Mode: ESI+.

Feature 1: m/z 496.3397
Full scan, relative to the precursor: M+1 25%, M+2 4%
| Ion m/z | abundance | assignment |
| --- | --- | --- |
| 184.074 | 999 | C5H15NO4P+ |
| 104.108 | 990 | C5H14NO+ |
| 496.340 | 484 | C24H51NO7P+ precursor |
| 86.097 | 476 | C5H12N+ |
| 125.000 | 246 | C2H6O4P+ |
| 60.082 | 166 | C3H10N+ |
| 478.331 | 91 | C24H49NO6P+ loss of H2O |
| 71.074 | 53 |  |
Assignment: Fragments are those of a lysophosphatidylcholine. Mass fits LPC 16:0, C24H50NO7P, as [M+H]+. RT 1.5 min. Energy setting: 40.

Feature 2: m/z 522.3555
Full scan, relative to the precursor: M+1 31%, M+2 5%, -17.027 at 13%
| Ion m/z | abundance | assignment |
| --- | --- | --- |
| 184.074 | 999 | C5H15NO4P+ |
| 86.097 | 255 | C5H12N+ |
| 185.077 | 245 |  |
| 125.000 | 206 | C2H6O4P+ |
| 60.082 | 59 | C3H10N+ |
| 87.101 | 59 |  |
Assignment: Level 3: LPC 18:1 | C26H52NO7P | [M+H]+. RT 1.5 min. Energy setting: 40.

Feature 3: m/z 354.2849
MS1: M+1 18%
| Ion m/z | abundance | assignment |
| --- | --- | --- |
| 103.076 | 999 | C5H11O2+ |
| 59.050 | 416 | C3H7O+ |
| 87.045 | 127 | C4H7O2+ |
| 57.071 | 65 | C4H9+ |
| 175.133 | 41 | C9H19O3+ loss of C8H21NO3 |
Assignment: Likely formula C17H36O6 ([M+NH4]+, ion C17H40NO6+). Class: Organooxygen compounds. (p = 0.95). RT 1.6 min. Energy setting: 40.
Chance of each structure for C17H36O6 [M+NH4]+: CCCCOCCOCCOCOCCOCCOCCCC, p=0.38; none of these, p=0.62

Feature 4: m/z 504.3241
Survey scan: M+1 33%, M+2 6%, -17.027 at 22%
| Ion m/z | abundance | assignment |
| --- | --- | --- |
| 102.128 | 999 |  |
| 375.172 | 948 |  |
| 263.047 | 808 | C13H12O4P+ |
| 431.235 | 770 |  |
| 487.299 | 735 | C29H44O4P+ loss of NH3 |
| 319.110 | 679 |  |
| 57.071 | 664 | C4H9+ |
| 363.290 | 306 |  |
| 301.796 | 225 |  |
| 85.102 | 216 | C6H13+ |
| 421.215 | 78 |  |
| 95.087 | 76 | C7H11+ |
| 67.055 | 75 | C5H7+ |
| 498.115 | 66 |  |
| 69.930 | 59 |  |
Assignment: Ion formula C29H47NO4P+; adduct and structure open. Another ion of the same compound would help confirm this. (p = 0.92). RT 1.6 min. Energy setting: 40.

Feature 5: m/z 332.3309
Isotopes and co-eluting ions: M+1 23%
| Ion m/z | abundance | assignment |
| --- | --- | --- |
| 332.331 | 999 | C23H42N+ precursor |
| 91.055 | 876 | C7H7+ |
| 58.066 | 331 | C3H8N+ |
| 240.269 | 234 |  |
| 301.786 | 46 |  |
Assignment: [M]+ of C23H42N: Benzyl-dimethyl-tetradecylammonium, CCCCCCCCCCCCCC[N+](C)(C)Cc1ccccc1, or an isomer much like it. Class: Benzene and substituted derivatives. (p = 0.96). RT 1.6 min. Energy setting: 40.
Chance of each structure for C23H42N [M]+: Benzyl-dimethyl-tetradecylammonium, CCCCCCCCCCCCCC[N+](C)(C)Cc1ccccc1, p=0.96; none of these, p=0.04

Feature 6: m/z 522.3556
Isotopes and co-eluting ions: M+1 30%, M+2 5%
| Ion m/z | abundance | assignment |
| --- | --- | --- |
| 184.074 | 999 | C5H15NO4P+ |
| 104.108 | 684 | C5H14NO+ |
| 86.097 | 421 | C5H12N+ |
| 522.357 | 277 | C26H53NO7P+ precursor |
| 125.000 | 234 | C2H6O4P+ |
| 60.082 | 128 | C3H10N+ |
| 504.346 | 61 | C26H51NO6P+ loss of H2O |
| 71.074 | 42 |  |
Assignment: Level 3: LPC 18:1 | C26H52NO7P | [M+H]+. RT 1.6 min. Energy setting: 40.

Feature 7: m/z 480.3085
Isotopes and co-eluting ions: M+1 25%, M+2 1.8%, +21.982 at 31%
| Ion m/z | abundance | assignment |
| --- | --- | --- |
| 339.290 | 999 |  |
| 113.060 | 170 | C6H9O2+ |
| 69.071 | 160 | C5H9+ |
| 86.097 | 156 |  |
| 104.108 | 126 |  |
| 67.056 | 108 | C5H7+ |
| 55.055 | 103 | C4H7+ |
| 83.086 | 87 | C6H11+ |
| 125.001 | 82 |  |
| 121.102 | 82 | C9H13+ |
| 95.087 | 79 | C7H11+ |
| 57.071 | 78 | C4H9+ |
| 81.071 | 74 | C6H9+ |
| 57.035 | 73 | C3H5O+ |
| 301.780 | 65 |  |
| 71.087 | 56 | C5H11+ |
| 79.055 | 56 | C6H7+ |
| 135.118 | 50 | C10H15+ |
Assignment: lysophosphatidylethanolamine; LPE 18:1; C23H46NO7P; [M+H]+. RT 1.6 min. Energy setting: 40.

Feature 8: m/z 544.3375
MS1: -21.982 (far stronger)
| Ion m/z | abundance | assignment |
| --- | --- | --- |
| 104.108 | 999 | C5H14NO+ |
| 485.265 | 457 |  |
| 86.097 | 295 | C5H12N+ |
| 544.339 | 293 | C26H52NNaO7P+ precursor |
| 146.982 | 162 | C2H5NaO4P+ |
| 184.074 | 84 |  |
| 69.071 | 59 |  |
| 301.811 | 53 |  |
| 55.055 | 48 |  |
| 339.290 | 43 | C19H40NaO3+ |
| 81.071 | 43 | C6H9+ |
| 71.074 | 42 |  |
Assignment: LPC 18:1, C26H52NO7P, [M+Na]+ (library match). The chain is known only by its carbons and double bonds. (lysophosphatidylcholine). RT 1.6 min. Energy setting: 40.

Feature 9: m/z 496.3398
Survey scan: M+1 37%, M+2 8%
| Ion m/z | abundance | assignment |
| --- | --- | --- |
| 184.074 | 999 | C5H15NO4P+ |
| 104.108 | 663 | C5H14NO+ |
| 86.097 | 410 | C5H12N+ |
| 496.341 | 283 | C24H51NO7P+ precursor |
| 125.000 | 212 | C2H6O4P+ |
| 60.082 | 119 | C3H10N+ |
| 89.060 | 117 |  |
| 301.794 | 93 |  |
| 283.176 | 80 |  |
| 478.326 | 73 |  |
| 133.087 | 64 |  |
| 71.087 | 54 | C5H11+ |
| 57.071 | 49 | C4H9+ |
| 71.074 | 46 |  |
| 125.892 | 42 |  |
| 85.102 | 40 | C6H13+ |
Assignment: LPC 16:0, C24H50NO7P, [M+H]+; lysophosphatidylcholine by its class-specific fragments. RT 1.6 min. Energy setting: 40.

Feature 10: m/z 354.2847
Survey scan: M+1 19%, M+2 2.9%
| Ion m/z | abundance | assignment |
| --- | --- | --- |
| 103.076 | 999 | C5H11O2+ |
| 59.050 | 380 | C3H7O+ |
| 87.045 | 127 | C4H7O2+ |
| 57.071 | 59 | C4H9+ |
| 175.133 | 40 | C9H19O3+ loss of C8H21NO3 |
Assignment: Likely formula C17H36O6 ([M+NH4]+, ion C17H40NO6+). Class: Organooxygen compounds. (p = 0.95). RT 1.6 min. Energy setting: 40.
Chance of each structure for C17H36O6 [M+NH4]+: CCCCOCCOCCOCOCCOCCOCCCC, p=0.38; none of these, p=0.62

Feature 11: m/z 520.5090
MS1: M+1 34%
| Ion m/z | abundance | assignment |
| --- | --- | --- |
| 520.512 | 999 | C34H66NO2+ precursor |
| 264.269 | 755 | C18H34N+ |
| 502.500 | 652 | C34H64NO+ loss of H2O |
| 301.783 | 334 |  |
| 69.071 | 296 | C5H9+ |
| 184.075 | 282 |  |
| 81.071 | 246 | C6H9+ |
| 67.055 | 245 | C5H7+ |
| 55.055 | 227 | C4H7+ |
| 79.055 | 225 | C6H7+ |
| 280.265 | 218 | C18H34NO+ |
| 121.102 | 184 | C9H13+ |
| 93.071 | 178 | C7H9+ |
| 107.086 | 172 | C8H11+ |
| 301.818 | 162 |  |
| 83.086 | 147 | C6H11+ |
| 82.066 | 143 | C5H8N+ |
| 215.272 | 132 |  |
Assignment: Cer 18:1;O2/16:0, C34H67NO3, [M+H-H2O]+; ceramide by its class-specific fragments. RT 1.7 min. Energy setting: 40.

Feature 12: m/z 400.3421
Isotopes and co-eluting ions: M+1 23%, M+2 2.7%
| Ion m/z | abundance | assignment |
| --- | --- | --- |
| 85.029 | 999 | C4H5O2+ |
| 400.343 | 556 | C23H46NO4+ precursor |
| 60.082 | 109 | C3H10N+ |
| 341.268 | 47 |  |
Assignment: Ion formula C23H46NO4+; adduct and structure open. Class: Fatty Acyls. (p = 1.00). RT 1.7 min. Energy setting: 40.

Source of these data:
Organism or sample type: Homo sapiens
Acquired on: Thermo Q Exactive HF hybrid Orbitrap
Study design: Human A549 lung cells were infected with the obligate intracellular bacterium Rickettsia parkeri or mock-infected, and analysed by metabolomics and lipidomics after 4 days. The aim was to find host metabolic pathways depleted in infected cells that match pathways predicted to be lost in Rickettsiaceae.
Material: A549 cells
Treatment: mock infection (DMEM only)
Strain: A549
Time: 4 days
Project: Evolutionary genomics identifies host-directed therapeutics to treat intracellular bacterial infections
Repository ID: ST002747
